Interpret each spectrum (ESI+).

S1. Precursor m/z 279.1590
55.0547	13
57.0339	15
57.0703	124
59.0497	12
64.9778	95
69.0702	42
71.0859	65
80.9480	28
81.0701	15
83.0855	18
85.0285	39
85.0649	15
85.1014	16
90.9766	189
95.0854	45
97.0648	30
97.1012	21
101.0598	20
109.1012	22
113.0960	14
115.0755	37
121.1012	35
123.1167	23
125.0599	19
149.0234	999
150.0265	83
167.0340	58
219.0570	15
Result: Likely formula C16H22O4 ([M+H]+, ion C16H23O4+). Likely class: Benzene and substituted derivatives. (p = 1.00). Retention time: 391 s.
Peak formulas, by exact mass: 57.0703 = C4H9+ | 69.0702 = C5H9+ | 71.0859 = C5H11+ | 95.0854 = C7H11+ | 149.0234 = C8H5O3+ | 167.0340 = C8H7O4+
Ranked candidates for C16H22O4 [M+H]+: MEHP, CCCCC(CC)COC(=O)c1ccccc1C(=O)O, p=0.16 | Dibutyl phthalate, CCCCOC(=O)c1ccccc1C(=O)OCCCC, p=0.11 | Diisobutyl phthalate, CC(C)COC(=O)c1ccccc1C(=O)OCC(C)C, p=0.07 | Octyl hydrogen phthalate, CCCCCCCCOC(=O)c1ccccc1C(=O)O, p=0.06 | none of these, p=0.60

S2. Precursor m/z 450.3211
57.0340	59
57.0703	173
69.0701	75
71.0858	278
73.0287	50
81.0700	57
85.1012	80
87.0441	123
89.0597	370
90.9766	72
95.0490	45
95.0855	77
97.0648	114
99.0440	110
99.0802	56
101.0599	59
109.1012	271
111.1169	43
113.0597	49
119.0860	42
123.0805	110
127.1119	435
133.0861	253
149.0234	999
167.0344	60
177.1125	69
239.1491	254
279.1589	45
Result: Ion formula C26H44NO5+; adduct and structure open. Likely class: Benzene and substituted derivatives. (p = 0.95). Retention time: 392 s.
Peak formulas, by exact mass: 57.0340 = C3H5O+ | 57.0703 = C4H9+ | 69.0701 = C5H9+ | 71.0858 = C5H11+ | 73.0287 = C3H5O2+ | 81.0700 = C6H9+ | 85.1012 = C6H13+ | 87.0441 = C4H7O2+ | 95.0490 = C6H7O+ | 95.0855 = C7H11+ | 97.0648 = C6H9O+ | 99.0440 = C5H7O2+ | 99.0802 = C6H11O+ | 101.0599 = C5H9O2+ | 109.1012 = C8H13+ | 111.1169 = C8H15+ | 113.0597 = C6H9O2+ | 119.0860 = C9H11+ | 127.1119 = C8H15O+ | 149.0234 = C8H5O3+ | 167.0344 = C8H7O4+ | 279.1589 = C16H23O4+

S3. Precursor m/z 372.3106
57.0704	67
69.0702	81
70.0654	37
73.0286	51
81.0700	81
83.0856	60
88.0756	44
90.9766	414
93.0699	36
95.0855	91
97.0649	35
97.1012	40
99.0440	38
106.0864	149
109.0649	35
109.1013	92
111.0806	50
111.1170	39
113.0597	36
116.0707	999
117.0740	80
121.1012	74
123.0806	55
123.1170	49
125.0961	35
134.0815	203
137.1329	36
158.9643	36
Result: Ion formula C21H42NO4+; adduct and structure open. (p = 1.00). Retention time: 399 s.
Peak formulas, by exact mass: 57.0704 = C4H9+ | 69.0702 = C5H9+ | 73.0286 = C3H5O2+ | 81.0700 = C6H9+ | 83.0856 = C6H11+ | 88.0756 = C4H10NO+ | 95.0855 = C7H11+ | 106.0864 = C4H12NO2+ | 109.1013 = C8H13+ | 111.0806 = C7H11O+ | 116.0707 = C5H10NO2+ | 121.1012 = C9H13+ | 123.1170 = C9H15+ | 134.0815 = C5H12NO3+

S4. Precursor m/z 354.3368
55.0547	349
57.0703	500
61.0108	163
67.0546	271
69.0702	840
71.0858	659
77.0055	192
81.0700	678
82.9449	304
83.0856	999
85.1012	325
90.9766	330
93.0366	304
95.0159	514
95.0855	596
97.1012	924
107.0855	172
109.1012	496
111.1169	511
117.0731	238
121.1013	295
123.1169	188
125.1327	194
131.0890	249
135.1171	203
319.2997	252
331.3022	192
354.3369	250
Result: Ion formula C22H44NO2+; adduct and structure open. (p = 1.00). Retention time: 402 s.
Peak formulas, by exact mass: 55.0547 = C4H7+ | 57.0703 = C4H9+ | 67.0546 = C5H7+ | 69.0702 = C5H9+ | 71.0858 = C5H11+ | 81.0700 = C6H9+ | 83.0856 = C6H11+ | 85.1012 = C6H13+ | 95.0855 = C7H11+ | 97.1012 = C7H13+ | 107.0855 = C8H11+ | 109.1012 = C8H13+ | 111.1169 = C8H15+ | 121.1013 = C9H13+ | 123.1169 = C9H15+ | 125.1327 = C9H17+ | 135.1171 = C10H15+ | 319.2997 = C22H39O+ | 354.3369 = C22H44NO2+ (precursor)

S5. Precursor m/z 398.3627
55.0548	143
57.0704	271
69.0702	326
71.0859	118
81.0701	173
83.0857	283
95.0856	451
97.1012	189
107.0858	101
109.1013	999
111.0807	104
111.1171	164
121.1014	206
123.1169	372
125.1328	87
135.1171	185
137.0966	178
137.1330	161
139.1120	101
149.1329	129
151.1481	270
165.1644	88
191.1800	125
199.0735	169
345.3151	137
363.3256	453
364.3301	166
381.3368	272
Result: Likely formula C24H44O3 ([M+NH4]+, ion C24H48NO3+). (p = 0.97). Retention time: 403 s.
Peak formulas, by exact mass: 55.0548 = C4H7+ | 57.0704 = C4H9+ | 69.0702 = C5H9+ | 71.0859 = C5H11+ | 81.0701 = C6H9+ | 83.0857 = C6H11+ | 95.0856 = C7H11+ | 97.1012 = C7H13+ | 107.0858 = C8H11+ | 109.1013 = C8H13+ | 111.0807 = C7H11O+ | 111.1171 = C8H15+ | 121.1014 = C9H13+ | 123.1169 = C9H15+ | 125.1328 = C9H17+ | 135.1171 = C10H15+ | 137.0966 = C9H13O+ | 137.1330 = C10H17+ | 139.1120 = C9H15O+ | 149.1329 = C11H17+ | 151.1481 = C11H19+ | 165.1644 = C12H21+ | 191.1800 = C14H23+ | 345.3151 = C24H41O+ | 363.3256 = C24H43O2+ | 381.3368 = C24H45O3+

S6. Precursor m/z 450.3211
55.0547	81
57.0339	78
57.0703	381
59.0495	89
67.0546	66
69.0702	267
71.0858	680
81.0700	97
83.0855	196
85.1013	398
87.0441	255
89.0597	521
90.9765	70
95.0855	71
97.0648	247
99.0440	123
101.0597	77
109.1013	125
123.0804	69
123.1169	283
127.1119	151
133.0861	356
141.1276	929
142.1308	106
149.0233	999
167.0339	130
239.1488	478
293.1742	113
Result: Ion formula C26H44NO5+; adduct and structure open. (p = 0.98). Retention time: 414 s.
Peak formulas, by exact mass: 55.0547 = C4H7+ | 57.0339 = C3H5O+ | 57.0703 = C4H9+ | 59.0495 = C3H7O+ | 67.0546 = C5H7+ | 69.0702 = C5H9+ | 71.0858 = C5H11+ | 81.0700 = C6H9+ | 83.0855 = C6H11+ | 85.1013 = C6H13+ | 87.0441 = C4H7O2+ | 95.0855 = C7H11+ | 97.0648 = C6H9O+ | 99.0440 = C5H7O2+ | 101.0597 = C5H9O2+ | 109.1013 = C8H13+ | 123.1169 = C9H15+ | 127.1119 = C8H15O+ | 141.1276 = C9H17O+ | 149.0233 = C8H5O3+ | 167.0339 = C8H7O4+ | 293.1742 = C17H25O4+

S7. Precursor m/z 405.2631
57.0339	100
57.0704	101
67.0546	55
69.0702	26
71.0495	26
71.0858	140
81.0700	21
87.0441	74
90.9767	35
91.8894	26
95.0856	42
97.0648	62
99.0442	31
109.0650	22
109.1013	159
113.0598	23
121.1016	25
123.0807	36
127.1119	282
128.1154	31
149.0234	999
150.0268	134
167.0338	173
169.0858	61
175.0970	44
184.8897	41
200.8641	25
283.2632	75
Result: Ion formula C24H37O5+; adduct and structure open. Likely class: Benzene and substituted derivatives. (p = 0.93). Retention time: 414 s.
Peak formulas, by exact mass: 57.0339 = C3H5O+ | 57.0704 = C4H9+ | 67.0546 = C5H7+ | 71.0858 = C5H11+ | 87.0441 = C4H7O2+ | 95.0856 = C7H11+ | 97.0648 = C6H9O+ | 109.1013 = C8H13+ | 127.1119 = C8H15O+ | 149.0234 = C8H5O3+ | 167.0338 = C8H7O4+ | 169.0858 = C9H13O3+ | 175.0970 = C8H15O4+

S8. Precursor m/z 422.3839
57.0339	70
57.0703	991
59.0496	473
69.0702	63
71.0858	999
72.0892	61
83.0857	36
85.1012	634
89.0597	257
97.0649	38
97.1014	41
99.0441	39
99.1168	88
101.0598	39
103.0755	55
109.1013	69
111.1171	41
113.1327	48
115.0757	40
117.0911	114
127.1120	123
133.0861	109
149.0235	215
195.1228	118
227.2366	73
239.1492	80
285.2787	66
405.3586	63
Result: Likely formula C23H48O5 ([M+NH4]+, ion C23H52NO5+). Likely class: Organooxygen compounds. (p = 0.96). Retention time: 419 s.
Peak formulas, by exact mass: 57.0339 = C3H5O+ | 57.0703 = C4H9+ | 59.0496 = C3H7O+ | 69.0702 = C5H9+ | 71.0858 = C5H11+ | 85.1012 = C6H13+ | 97.1014 = C7H13+ | 99.1168 = C7H15+ | 103.0755 = C5H11O2+ | 109.1013 = C8H13+ | 111.1171 = C8H15+ | 113.1327 = C8H17+ | 115.0757 = C6H11O2+ | 117.0911 = C6H13O2+ | 127.1120 = C8H15O+ | 195.1228 = C8H19O5+ | 227.2366 = C15H31O+ | 405.3586 = C23H49O5+
Ranked candidates for C23H48O5 [M+NH4]+: CCCCCCCCCCCCOCC(C)OCC(C)OCC(C)OCCO (in silico), p=0.14 | CCCCCCCCCCCCOCC(C)OCC(C)OCCOCC(C)O (in silico), p=0.03 | none of these, p=0.83

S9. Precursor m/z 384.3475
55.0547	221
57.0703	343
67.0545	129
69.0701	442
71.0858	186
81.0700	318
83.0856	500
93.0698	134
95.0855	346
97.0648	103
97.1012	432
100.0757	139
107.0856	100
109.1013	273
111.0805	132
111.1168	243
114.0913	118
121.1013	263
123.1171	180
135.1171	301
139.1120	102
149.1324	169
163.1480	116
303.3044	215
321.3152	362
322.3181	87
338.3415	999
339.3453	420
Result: Likely formula C23H45NO3 ([M+H]+, ion C23H46NO3+). (p = 0.98). Retention time: 419 s.
Peak formulas, by exact mass: 55.0547 = C4H7+ | 57.0703 = C4H9+ | 67.0545 = C5H7+ | 69.0701 = C5H9+ | 71.0858 = C5H11+ | 81.0700 = C6H9+ | 83.0856 = C6H11+ | 93.0698 = C7H9+ | 95.0855 = C7H11+ | 97.0648 = C6H9O+ | 97.1012 = C7H13+ | 100.0757 = C5H10NO+ | 107.0856 = C8H11+ | 109.1013 = C8H13+ | 111.0805 = C7H11O+ | 111.1168 = C8H15+ | 114.0913 = C6H12NO+ | 121.1013 = C9H13+ | 123.1171 = C9H15+ | 135.1171 = C10H15+ | 139.1120 = C9H15O+ | 149.1324 = C11H17+ | 163.1480 = C12H19+ | 303.3044 = C22H39+ | 321.3152 = C22H41O+ | 338.3415 = C22H44NO+

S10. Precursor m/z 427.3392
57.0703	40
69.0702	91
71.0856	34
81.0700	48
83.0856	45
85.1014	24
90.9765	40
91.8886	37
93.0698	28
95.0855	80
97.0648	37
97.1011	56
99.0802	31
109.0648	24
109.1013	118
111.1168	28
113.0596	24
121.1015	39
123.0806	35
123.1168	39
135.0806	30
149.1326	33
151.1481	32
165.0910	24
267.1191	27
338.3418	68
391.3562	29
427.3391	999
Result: Likely formula C23H48O5 ([M+Na]+, ion C23H48NaO5+). Likely class: Organooxygen compounds. This ion alone may not settle the call. (p = 0.90). Retention time: 420 s.
Peak formulas, by exact mass: 57.0703 = C4H9+ | 69.0702 = C5H9+ | 71.0856 = C5H11+ | 81.0700 = C6H9+ | 83.0856 = C6H11+ | 85.1014 = C6H13+ | 93.0698 = C7H9+ | 95.0855 = C7H11+ | 97.0648 = C6H9O+ | 97.1011 = C7H13+ | 99.0802 = C6H11O+ | 109.0648 = C7H9O+ | 109.1013 = C8H13+ | 111.1168 = C8H15+ | 113.0596 = C6H9O2+ | 121.1015 = C9H13+ | 123.1168 = C9H15+ | 135.0806 = C9H11O+ | 149.1326 = C11H17+ | 151.1481 = C11H19+

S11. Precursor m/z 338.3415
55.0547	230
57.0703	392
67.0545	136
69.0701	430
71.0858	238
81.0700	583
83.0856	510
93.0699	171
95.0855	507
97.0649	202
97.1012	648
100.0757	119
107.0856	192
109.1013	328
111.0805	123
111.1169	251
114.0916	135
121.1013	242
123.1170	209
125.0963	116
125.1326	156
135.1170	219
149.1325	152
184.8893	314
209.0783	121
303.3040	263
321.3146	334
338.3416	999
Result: Ion formula C22H44NO+; adduct and structure open. Likely class: Fatty Acyls. (p = 1.00) Co-elutes with S9, which gives this ion as a fragment: possibly formed in the source. Retention time: 420 s.
Peak formulas, by exact mass: 55.0547 = C4H7+ | 57.0703 = C4H9+ | 67.0545 = C5H7+ | 69.0701 = C5H9+ | 71.0858 = C5H11+ | 81.0700 = C6H9+ | 83.0856 = C6H11+ | 93.0699 = C7H9+ | 95.0855 = C7H11+ | 97.0649 = C6H9O+ | 97.1012 = C7H13+ | 100.0757 = C5H10NO+ | 107.0856 = C8H11+ | 109.1013 = C8H13+ | 111.0805 = C7H11O+ | 111.1169 = C8H15+ | 114.0916 = C6H12NO+ | 121.1013 = C9H13+ | 123.1170 = C9H15+ | 125.0963 = C8H13O+ | 125.1326 = C9H17+ | 135.1170 = C10H15+ | 149.1325 = C11H17+ | 303.3040 = C22H39+ | 321.3146 = C22H41O+ | 338.3416 = C22H44NO+ (precursor)

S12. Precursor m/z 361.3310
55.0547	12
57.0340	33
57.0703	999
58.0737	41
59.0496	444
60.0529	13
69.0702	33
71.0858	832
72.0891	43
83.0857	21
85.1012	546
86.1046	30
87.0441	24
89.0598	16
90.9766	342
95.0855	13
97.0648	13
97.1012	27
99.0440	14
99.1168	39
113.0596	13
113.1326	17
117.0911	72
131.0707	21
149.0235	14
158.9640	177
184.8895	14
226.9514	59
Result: Ion formula C21H45O4+; adduct and structure open. Likely class: Organooxygen compounds. (p = 1.00). Retention time: 424 s.
Peak formulas, by exact mass: 57.0703 = C4H9+ | 59.0496 = C3H7O+ | 71.0858 = C5H11+ | 85.1012 = C6H13+ | 117.0911 = C6H13O2+

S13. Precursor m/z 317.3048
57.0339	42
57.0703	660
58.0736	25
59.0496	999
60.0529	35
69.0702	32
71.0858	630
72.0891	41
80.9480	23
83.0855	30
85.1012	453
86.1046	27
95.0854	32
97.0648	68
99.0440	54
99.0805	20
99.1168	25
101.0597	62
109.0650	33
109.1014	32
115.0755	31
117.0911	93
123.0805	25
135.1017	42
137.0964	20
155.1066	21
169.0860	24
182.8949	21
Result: Likely formula C19H40O3 ([M+H]+, ion C19H41O3+). (p = 0.98). Retention time: 429 s.
Peak formulas, by exact mass: 57.0339 = C3H5O+ | 57.0703 = C4H9+ | 59.0496 = C3H7O+ | 71.0858 = C5H11+ | 85.1012 = C6H13+ | 97.0648 = C6H9O+ | 101.0597 = C5H9O2+ | 117.0911 = C6H13O2+ | 135.1017 = C6H15O3+

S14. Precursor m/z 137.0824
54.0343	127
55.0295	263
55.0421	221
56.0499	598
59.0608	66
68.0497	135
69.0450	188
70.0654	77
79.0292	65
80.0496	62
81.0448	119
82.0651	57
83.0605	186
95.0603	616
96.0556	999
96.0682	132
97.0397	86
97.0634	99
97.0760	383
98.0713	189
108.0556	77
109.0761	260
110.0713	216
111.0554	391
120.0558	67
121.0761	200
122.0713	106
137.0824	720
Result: Ion formula C6H9N4+; adduct and structure open. (p = 0.96). Retention time: 438 s.
Peak formulas, by exact mass: 54.0343 = C3H4N+ | 55.0295 = C2H3N2+ | 56.0499 = C3H6N+ | 59.0608 = C2H7N2+ | 68.0497 = C4H6N+ | 69.0450 = C3H5N2+ | 70.0654 = C4H8N+ | 79.0292 = C4H3N2+ | 80.0496 = C5H6N+ | 81.0448 = C4H5N2+ | 82.0651 = C5H8N+ | 83.0605 = C4H7N2+ | 95.0603 = C5H7N2+ | 96.0556 = C4H6N3+ | 97.0760 = C5H9N2+ | 98.0713 = C4H8N3+ | 108.0556 = C5H6N3+ | 110.0713 = C5H8N3+ | 120.0558 = C6H6N3+ | 137.0824 = C6H9N4+ (precursor)

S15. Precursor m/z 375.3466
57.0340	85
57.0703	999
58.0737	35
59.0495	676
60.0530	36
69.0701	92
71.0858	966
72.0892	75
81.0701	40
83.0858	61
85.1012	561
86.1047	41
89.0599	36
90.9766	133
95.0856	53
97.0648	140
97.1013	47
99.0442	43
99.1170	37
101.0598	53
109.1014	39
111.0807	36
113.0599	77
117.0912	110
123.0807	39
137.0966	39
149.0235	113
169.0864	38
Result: Likely formula C22H46O4 ([M+H]+, ion C22H47O4+). (p = 0.96). Retention time: 440 s.
Peak formulas, by exact mass: 57.0340 = C3H5O+ | 57.0703 = C4H9+ | 59.0495 = C3H7O+ | 69.0701 = C5H9+ | 71.0858 = C5H11+ | 83.0858 = C6H11+ | 85.1012 = C6H13+ | 95.0856 = C7H11+ | 97.0648 = C6H9O+ | 97.1013 = C7H13+ | 99.0442 = C5H7O2+ | 101.0598 = C5H9O2+ | 113.0599 = C6H9O2+ | 117.0912 = C6H13O2+
Ranked candidates for C22H46O4 [M+H]+: 2-[2-[2-(11-methyldodecoxy)propoxy]propoxy]propan-1-ol, CC(C)CCCCCCCCCCOC(C)COC(C)COC(C)CO, p=0.09 | CCCCCCCCCCCCCOCC(C)OCC(C)OCC(C)O (in silico), p=0.07 | none of these, p=0.84

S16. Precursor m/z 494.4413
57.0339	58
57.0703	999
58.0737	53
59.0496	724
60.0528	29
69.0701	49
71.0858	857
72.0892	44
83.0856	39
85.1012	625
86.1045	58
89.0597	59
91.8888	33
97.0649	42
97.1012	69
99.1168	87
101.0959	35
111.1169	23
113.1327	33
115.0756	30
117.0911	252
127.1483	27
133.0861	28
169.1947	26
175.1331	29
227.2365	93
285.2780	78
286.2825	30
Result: Likely formula C27H56O6 ([M+NH4]+, ion C27H60NO6+). Likely class: Organooxygen compounds. (p = 0.99). Retention time: 445 s.
Peak formulas, by exact mass: 57.0339 = C3H5O+ | 57.0703 = C4H9+ | 59.0496 = C3H7O+ | 69.0701 = C5H9+ | 71.0858 = C5H11+ | 85.1012 = C6H13+ | 97.0649 = C6H9O+ | 97.1012 = C7H13+ | 99.1168 = C7H15+ | 117.0911 = C6H13O2+ | 227.2365 = C15H31O+
Ranked candidates for C27H56O6 [M+NH4]+: CCCCCCCCCCCCOCC(C)OCC(C)OCC(C)OCC(C)OCC(C)O (in silico), p=0.19 | CCCCCCCCCCCCOC(C)COC(C)COC(C)COC(C)COC(C)CO, p=0.12 | none of these, p=0.69

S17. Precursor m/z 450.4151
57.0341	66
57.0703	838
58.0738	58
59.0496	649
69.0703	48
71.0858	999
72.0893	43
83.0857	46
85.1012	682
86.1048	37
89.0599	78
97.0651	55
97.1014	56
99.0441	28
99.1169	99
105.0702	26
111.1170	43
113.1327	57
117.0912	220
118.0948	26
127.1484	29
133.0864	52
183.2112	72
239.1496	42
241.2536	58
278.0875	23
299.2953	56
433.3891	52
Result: Likely formula C25H52O5 ([M+NH4]+, ion C25H56NO5+). (p = 0.93). Retention time: 450 s.
Peak formulas, by exact mass: 57.0341 = C3H5O+ | 57.0703 = C4H9+ | 59.0496 = C3H7O+ | 69.0703 = C5H9+ | 71.0858 = C5H11+ | 83.0857 = C6H11+ | 85.1012 = C6H13+ | 97.0651 = C6H9O+ | 97.1014 = C7H13+ | 99.1169 = C7H15+ | 111.1170 = C8H15+ | 113.1327 = C8H17+ | 117.0912 = C6H13O2+ | 183.2112 = C13H27+ | 241.2536 = C16H33O+ | 433.3891 = C25H53O5+
Ranked candidates for C25H52O5 [M+NH4]+: CCCCCCCCCCCCCOCC(C)OCC(C)OCC(C)OCC(C)O (in silico), p=0.19 | none of these, p=0.81

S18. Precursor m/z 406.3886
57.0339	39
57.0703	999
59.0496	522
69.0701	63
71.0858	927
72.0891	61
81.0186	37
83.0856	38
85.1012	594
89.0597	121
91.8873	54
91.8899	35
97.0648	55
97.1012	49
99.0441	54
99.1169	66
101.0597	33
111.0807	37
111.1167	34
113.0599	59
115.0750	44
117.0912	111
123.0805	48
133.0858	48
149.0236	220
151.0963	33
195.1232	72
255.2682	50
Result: Likely formula C23H48O4 ([M+NH4]+, ion C23H52NO4+). (p = 0.94). Retention time: 452 s.
Peak formulas, by exact mass: 57.0703 = C4H9+ | 59.0496 = C3H7O+ | 69.0701 = C5H9+ | 71.0858 = C5H11+ | 85.1012 = C6H13+ | 97.0648 = C6H9O+ | 97.1012 = C7H13+ | 99.0441 = C5H7O2+ | 99.1169 = C7H15+ | 113.0599 = C6H9O2+ | 115.0750 = C6H11O2+ | 117.0912 = C6H13O2+
Ranked candidates for C23H48O4 [M+NH4]+: CCCCCCCCCCCCCCOCC(C)OCC(C)OCC(C)O, p=0.48 | 2-[2-(2-tetradecoxypropoxy)propoxy]propan-1-ol, CCCCCCCCCCCCCCOC(C)COC(C)COC(C)CO, p=0.04 | none of these, p=0.48

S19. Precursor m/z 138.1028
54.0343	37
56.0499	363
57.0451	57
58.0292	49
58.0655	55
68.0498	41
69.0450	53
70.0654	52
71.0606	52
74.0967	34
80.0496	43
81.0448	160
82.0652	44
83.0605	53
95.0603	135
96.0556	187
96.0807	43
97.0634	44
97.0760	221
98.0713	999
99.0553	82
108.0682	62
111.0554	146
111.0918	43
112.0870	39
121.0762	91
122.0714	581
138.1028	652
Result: Ion formula C7H12N3+; adduct and structure open. (p = 0.96). Retention time: 454 s.
Peak formulas, by exact mass: 56.0499 = C3H6N+ | 57.0451 = C2H5N2+ | 58.0655 = C3H8N+ | 68.0498 = C4H6N+ | 69.0450 = C3H5N2+ | 70.0654 = C4H8N+ | 71.0606 = C3H7N2+ | 80.0496 = C5H6N+ | 81.0448 = C4H5N2+ | 82.0652 = C5H8N+ | 83.0605 = C4H7N2+ | 95.0603 = C5H7N2+ | 96.0556 = C4H6N3+ | 96.0807 = C6H10N+ | 97.0760 = C5H9N2+ | 98.0713 = C4H8N3+ | 111.0918 = C6H11N2+ | 121.0762 = C7H9N2+ | 122.0714 = C6H8N3+ | 138.1028 = C7H12N3+ (precursor)

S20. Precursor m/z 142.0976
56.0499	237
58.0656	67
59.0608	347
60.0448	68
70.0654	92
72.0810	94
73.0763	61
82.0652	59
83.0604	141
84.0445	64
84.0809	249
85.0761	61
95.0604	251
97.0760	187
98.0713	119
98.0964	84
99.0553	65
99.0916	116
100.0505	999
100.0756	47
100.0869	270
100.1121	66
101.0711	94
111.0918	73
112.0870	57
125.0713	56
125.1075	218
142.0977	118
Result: Ion formula C6H12N3O+; adduct and structure open. (p = 0.98). Retention time: 455 s.
Peak formulas, by exact mass: 56.0499 = C3H6N+ | 58.0656 = C3H8N+ | 59.0608 = C2H7N2+ | 60.0448 = C2H6NO+ | 70.0654 = C4H8N+ | 72.0810 = C4H10N+ | 73.0763 = C3H9N2+ | 82.0652 = C5H8N+ | 83.0604 = C4H7N2+ | 84.0445 = C4H6NO+ | 84.0809 = C5H10N+ | 85.0761 = C4H9N2+ | 95.0604 = C5H7N2+ | 97.0760 = C5H9N2+ | 98.0713 = C4H8N3+ | 99.0553 = C4H7N2O+ | 99.0916 = C5H11N2+ | 100.0505 = C3H6N3O+ | 100.0756 = C5H10NO+ | 100.0869 = C4H10N3+ | 101.0711 = C4H9N2O+ | 112.0870 = C5H10N3+ | 125.0713 = C6H9N2O+ | 142.0977 = C6H12N3O+ (precursor)

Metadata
This injection: blank injection
MassIVE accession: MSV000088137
